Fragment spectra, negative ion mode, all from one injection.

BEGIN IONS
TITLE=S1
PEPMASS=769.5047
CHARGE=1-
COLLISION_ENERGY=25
769.5011 75 C42H74O10P- (precursor)
452.5142 12
358.9067 10
305.2481 35
281.2484 61
279.2343 100 C18H31O2-
277.2194 80
253.2179 30 C16H29O2-
162.8929 11
152.9957 14 C3H6O5P-
END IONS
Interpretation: [M-H]- of PG 36:4, C42H75O10P (rule-based lipid annotation). Retention 444 s.

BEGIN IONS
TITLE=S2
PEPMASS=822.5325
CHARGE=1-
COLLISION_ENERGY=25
762.5087 40 C43H73NO8P- (C2H4O2 lost)
478.2967 12 C23H45NO7P-
301.2555 6 C21H33O-
301.2183 100 C20H29O2-
257.2283 15 C19H29-
253.2181 71 C16H29O2-
224.0698 5 C7H15NO5P-
END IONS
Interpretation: Fragments are those of a phosphatidylcholine. Mass fits PC 16:1_20:5, C44H76NO8P, as [M+HCOO]-. Retention 446 s.

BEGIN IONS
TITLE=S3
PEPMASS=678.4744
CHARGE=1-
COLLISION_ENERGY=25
633.3969 5
618.4536 86 C33H65NO7P- (C2H4O2 lost)
598.6969 5
551.6468 5
528.0421 5
393.3751 100 C26H49O2-
301.2189 8 C20H29O2-
224.0697 10 C7H15NO5P-
END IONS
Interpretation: The ion is C35H69NO9P-. Likely class: Glycerophospholipids. Estimated probability 0.92. Retention 450 s.

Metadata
Species: Homo sapiens
Mass spectrometer: ABI Sciex 6600 TripleTOF
Run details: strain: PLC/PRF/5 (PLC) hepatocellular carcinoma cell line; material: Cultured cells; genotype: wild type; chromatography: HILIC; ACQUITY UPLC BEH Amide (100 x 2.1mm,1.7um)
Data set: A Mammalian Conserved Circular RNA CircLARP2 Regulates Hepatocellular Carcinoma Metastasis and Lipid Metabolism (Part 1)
